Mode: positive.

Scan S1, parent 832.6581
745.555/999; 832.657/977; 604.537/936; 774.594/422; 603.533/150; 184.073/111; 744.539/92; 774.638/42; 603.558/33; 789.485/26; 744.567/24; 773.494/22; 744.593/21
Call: No annotation. RT = 419 s

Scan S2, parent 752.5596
752.557/999 "C43H79NO7P+ (precursor)"; 361.273/403 "C23H37O3+"; 392.292/291; 611.537/155 "C41H71O3+"; 484.282/36 "C25H43NO6P+"; 734.548/25 "C43H77NO6P+"; 294.315/21 "C20H40N+"; 307.299/19 "C21H39O+"; 203.179/17 "C15H23+"; 709.504/17; 269.225/14; 466.330/12
Call: Lipid PE O-38:5 (C43H78NO7P, [M+H]+); chains and positions are not fixed. RT = 438 s

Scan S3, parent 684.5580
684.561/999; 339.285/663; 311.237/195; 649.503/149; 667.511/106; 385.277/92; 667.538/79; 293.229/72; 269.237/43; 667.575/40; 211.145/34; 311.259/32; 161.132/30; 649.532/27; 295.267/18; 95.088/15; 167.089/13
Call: Unknown. RT = 456 s

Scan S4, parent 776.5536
776.560/999 "C45H79NO7P+ (precursor)"; 387.289/419 "C25H39O3+"; 390.276/198; 635.538/152 "C43H71O3+"; 510.297/28 "C27H45NO6P+"; 184.073/21 "C5H15NO4P+"; 758.548/17 "C45H77NO6P+"; 361.273/16; 292.301/13; 416.289/12; 464.314/9
Call: Composition C45H79NO7P+; not identified further. Likely class: Glycerophospholipids. RT = 410 s

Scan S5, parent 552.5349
534.523/999 "C35H68NO2+"; 264.269/899 "C18H34N+"; 552.534/230 "C35H70NO3+ (precursor)"; 282.279/154 "C18H36NO+"; 516.513/153 "C35H66NO+"; 252.268/108 "C17H34N+"; 504.514/52 "C34H66NO+"; 270.278/22
Call: Cer 18:1;O2/17:0, C35H69NO3, [M+H]+; ceramide by its class-specific fragments. RT = 427 s

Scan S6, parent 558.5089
523.472/999 "C33H63O4+"; 313.274/617 "C19H37O3+"; 285.242/565 "C17H33O3+"; 558.509/287 "C33H68NO5+ (precursor)"; 541.479/71 "C33H65O5+"; 211.205/23
Call: Head-group and chain ions give diacylglycerol: DG 14:0_16:0, C33H64O5, [M+NH4]+. RT = 443 s

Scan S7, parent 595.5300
577.518/999 "C37H69O4+"; 313.272/728 "C19H37O3+"; 577.567/700; 339.290/587 "C21H39O3+"; 595.524/431 "C37H71O5+ (precursor)"; 338.280/275; 337.269/198; 236.235/188; 265.272/125; 264.267/124; 577.607/104; 237.238/88; 311.265/79; 239.232/75; 341.305/67 "C21H41O3+"; 257.243/55; 224.235/43; 559.566/38
Call: Likely formula C37H70O5 ([M+H]+, ion C37H71O5+). Likely class: Glycerolipids. RT = 481 s

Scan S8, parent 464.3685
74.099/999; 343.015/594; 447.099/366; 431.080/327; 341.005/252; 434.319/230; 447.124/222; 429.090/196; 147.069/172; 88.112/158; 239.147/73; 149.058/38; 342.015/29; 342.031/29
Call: Not annotated. RT = 468 s

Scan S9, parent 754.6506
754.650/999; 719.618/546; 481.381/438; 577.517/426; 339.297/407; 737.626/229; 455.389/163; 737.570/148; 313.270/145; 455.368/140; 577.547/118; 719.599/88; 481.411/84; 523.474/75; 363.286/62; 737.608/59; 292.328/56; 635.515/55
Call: No annotation. RT = 489 s

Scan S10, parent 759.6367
759.630/999 "C43H88N2O6P+ (precursor)"; 184.073/308 "C5H15NO4P+"; 604.538/108; 618.552/14; 741.629/10; 603.531/9; 757.207/9
Call: sphingomyelin; SM 38:1;O2; C43H87N2O6P; [M+H]+. RT = 427 s

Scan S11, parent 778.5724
778.573/999 "C45H81NO7P+ (precursor)"; 389.305/293 "C25H41O3+"; 637.555/178 "C43H73O3+"; 390.276/133 "C20H41NO4P+"; 387.288/85 "C25H39O3+"; 392.290/34 "C20H43NO4P+"; 512.312/21 "C27H47NO6P+"; 579.538/17; 760.561/13 "C45H79NO6P+"; 292.297/13; 305.282/8; 464.308/6
Call: Likely formula C45H80NO7P ([M+H]+, ion C45H81NO7P+). Likely class: Glycerophospholipids. RT = 434 s

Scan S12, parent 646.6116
628.600/999 "C42H78NO2+"; 646.608/302 "C42H80NO3+ (precursor)"; 262.250/230; 264.267/178 "C18H34N+"; 610.589/121 "C42H76NO+"; 629.547/56; 280.261/32; 282.279/22; 598.586/22
Call: Likely formula C42H79NO3 ([M+H]+, ion C42H80NO3+). Likely class: Sphingolipids. RT = 489 s

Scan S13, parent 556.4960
521.454/999 "C33H61O4+"; 556.497/182 "C33H66NO5+ (precursor)"; 339.287/181 "C21H39O3+"; 313.274/170 "C19H37O3+"; 285.243/168 "C17H33O3+"; 257.211/130 "C15H29O3+"; 283.225/124 "C17H31O3+"; 539.461/75; 311.256/68 "C19H35O3+"; 519.809/23; 371.238/22
Call: Likely formula C33H62O5 ([M+NH4]+, ion C33H66NO5+). Likely class: Glycerolipids. RT = 417 s

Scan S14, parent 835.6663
835.663/999 "C47H93N2NaO6P+ (precursor)"; 776.590/236 "C44H84NNaO6P+"; 652.596/135; 832.992/6
Call: Lipid SM 42:2;O2 (C47H93N2O6P, [M+Na]+); chains and positions are not fixed. RT = 459 s

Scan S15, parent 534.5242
534.523/999 "C35H68NO2+ (precursor)"; 264.268/821 "C18H34N+"; 282.279/114 "C18H36NO+"; 516.512/111 "C35H66NO+"; 252.268/75 "C17H34N+"; 504.512/37 "C34H66NO+"; 270.281/19
Call: Composition C35H68NO2+; not identified further. Likely class: Sphingolipids. RT = 427 s

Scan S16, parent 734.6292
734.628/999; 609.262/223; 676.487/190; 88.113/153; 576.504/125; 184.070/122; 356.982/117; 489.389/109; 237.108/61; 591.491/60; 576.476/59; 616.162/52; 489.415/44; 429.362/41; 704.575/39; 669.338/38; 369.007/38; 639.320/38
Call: Not annotated. RT = 472 s

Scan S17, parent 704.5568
704.557/999 "C39H79NO7P+ (precursor)"; 313.273/553 "C19H37O3+"; 392.291/331 "C20H43NO4P+"; 563.538/174 "C37H71O3+"; 436.285/29; 307.298/28 "C21H39O+"; 294.314/23 "C20H40N+"; 686.546/22; 341.306/14; 466.330/12; 257.248/11
Call: Likely formula C39H78NO7P ([M+H]+, ion C39H79NO7P+). Likely class: Glycerophospholipids. RT = 455 s

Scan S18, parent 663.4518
663.452/999 "C42H64O4P+ (precursor)"; 607.390/561 "C38H56O4P+"; 551.328/509 "C34H48O4P+"; 495.265/470 "C30H40O4P+"; 439.200/185 "C26H32O4P+"; 383.138/66 "C22H24O4P+"; 327.074/35
Call: Level 2: Tris(2,4-di-tert-butylphenyl)phosphate | C42H63O4P | [M+H]+ | CC(C)(C)c1ccc(OP(=O)(Oc2ccc(C(C)(C)C)cc2C(C)(C)C)Oc2ccc(C(C)(C)C)cc2C(C)(C)C)c(C(C)(C)C)c1 Isomers are not excluded. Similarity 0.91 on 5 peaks. RT = 461 s

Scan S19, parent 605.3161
605.312/999 "C33H51O6P2+ (precursor)"; 335.176/436; 279.113/378; 271.204/266 "C19H27O+"; 223.050/168; 549.251/156; 297.124/120; 215.142/110 "C15H19O+"; 493.188/110; 343.084/92; 241.061/67; 243.173/62 "C17H23O+"; 361.095/57; 213.162/55 "C16H21+"; 437.126/47; 603.387/42; 159.080/41 "C11H11O+"; 399.146/38
Call: Level 3: C33H50O6P2 | [M+H]+ | Bis (2,4-di-tert-butylphenyl) pentaerythritol diphosphite or isomer | CC(C)(C)c1ccc(OP2OCC3(CO2)COP(Oc2ccc(C(C)(C)C)cc2C(C)(C)C)OC3)c(C(C)(C)C)c1. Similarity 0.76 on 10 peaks. RT = 443 s

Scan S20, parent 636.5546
601.518/999 "C39H69O4+"; 339.289/711 "C21H39O3+"; 337.274/621 "C21H37O3+"; 636.555/583 "C39H74NO5+ (precursor)"; 619.529/290 "C39H71O5+"; 263.235/39
Call: Head-group and chain ions give diacylglycerol: DG 18:1_18:2, C39H70O5, [M+NH4]+. Double-bond positions are not determined. RT = 461 s

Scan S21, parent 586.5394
313.273/999 "C19H37O3+"; 551.501/904 "C35H67O4+"; 586.539/289 "C35H72NO5+ (precursor)"; 569.512/67 "C35H69O5+"; 239.236/25
Call: Lipid: DG 16:0_16:0 (C35H68O5, [M+NH4]+). Branching and the place of the chain on the backbone are not determined. RT = 473 s

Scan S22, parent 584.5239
549.487/999 "C35H65O4+"; 339.289/428 "C21H39O3+"; 285.242/422 "C17H33O3+"; 584.525/400 "C35H70NO5+ (precursor)"; 313.273/242 "C19H37O3+"; 311.258/211 "C19H35O3+"; 567.496/97 "C35H67O5+"
Call: Lipid: DG 32:1 (C35H66O5, [M+NH4]+). Only the total of carbons and double bonds is known. RT = 448 s

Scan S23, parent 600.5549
565.518/999 "C36H69O4+"; 313.274/320 "C19H37O3+"; 327.288/306 "C20H39O3+"; 600.559/244 "C36H74NO5+ (precursor)"; 341.309/139; 383.316/93; 415.254/83; 583.533/63; 439.370/61; 583.449/42; 239.227/36; 299.258/35
Call: Fragments are those of a diacylglycerol. Mass fits DG 16:0_17:0, C36H70O5, as [M+NH4]+. Branching and the place of the chain on the backbone are not determined. RT = 488 s

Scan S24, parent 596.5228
596.523/999 "C36H70NO5+ (precursor)"; 519.474/825 "C34H63O3+"; 547.471/506 "C35H63O4+"; 579.492/504; 561.487/337 "C36H65O4+"; 277.182/155; 299.255/142; 533.456/119 "C34H61O4+"; 463.413/100 "C30H55O3+"; 337.275/100; 311.256/95 "C19H35O3+"; 325.274/75 "C20H37O3+"; 529.459/65 "C35H61O3+"; 221.117/40 "C13H17O3+"; 309.197/28; 249.183/27; 297.243/24; 165.128/23
Call: Likely formula C36H66O5 ([M+NH4]+, ion C36H70NO5+). Likely class: Glycerolipids. RT = 437 s

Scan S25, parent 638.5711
339.289/999 "C21H39O3+"; 603.533/868 "C39H71O4+"; 638.571/284 "C39H76NO5+ (precursor)"; 621.545/116 "C39H73O5+"; 265.252/31
Call: diacylglycerol; DG 18:1_18:1; C39H72O5; [M+NH4]+. RT = 484 s

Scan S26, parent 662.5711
341.305/999 "C21H41O3+"; 662.569/544 "C41H76NO5+ (precursor)"; 645.544/328 "C41H73O5+"; 361.274/221 "C23H37O3+"; 627.534/193 "C41H71O4+"; 287.237/193 "C20H31O+"; 269.226/118 "C20H29+"; 203.179/78 "C15H23+"
Call: diacylglycerol; DG 18:0_20:4; C41H72O5; [M+NH4]+. RT = 486 s

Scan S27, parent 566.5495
548.539/999 "C36H70NO2+"; 264.268/805 "C18H34N+"; 566.551/247 "C36H72NO3+ (precursor)"; 530.530/151 "C36H68NO+"; 282.279/141 "C18H36NO+"; 252.269/95 "C17H34N+"; 518.530/44 "C35H68NO+"
Call: Fragments are those of a ceramide. Mass fits Cer 18:1;O2/18:0, C36H71NO3, as [M+H]+. RT = 446 s

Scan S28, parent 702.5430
702.541/999 "C39H77NO7P+ (precursor)"; 339.289/460 "C21H39O3+"; 313.273/318 "C19H37O3+"; 364.260/226 "C18H39NO4P+"; 561.523/218 "C37H69O3+"; 390.276/188 "C20H41NO4P+"; 684.531/32 "C39H75NO6P+"; 462.296/28 "C23H45NO6P+"; 279.267/19 "C19H35O+"; 436.281/19 "C21H43NO6P+"; 266.283/18; 311.257/17; 292.299/12; 700.305/11
Call: Likely formula C39H76NO7P ([M+H]+, ion C39H77NO7P+). Likely class: Glycerophospholipids. RT = 426 s

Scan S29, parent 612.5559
577.517/999 "C37H69O4+"; 313.273/766 "C19H37O3+"; 339.288/723 "C21H39O3+"; 612.554/228 "C37H74NO5+ (precursor)"; 595.528/107 "C37H71O5+"; 265.251/23
Call: [M+NH4]+ of DG 16:0_18:1, C37H70O5 (rule-based lipid annotation). Chain lengths come from the fragments; sn-positions and double-bond positions are open. RT = 479 s

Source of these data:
Species: Homo sapiens
Material: plasma
Data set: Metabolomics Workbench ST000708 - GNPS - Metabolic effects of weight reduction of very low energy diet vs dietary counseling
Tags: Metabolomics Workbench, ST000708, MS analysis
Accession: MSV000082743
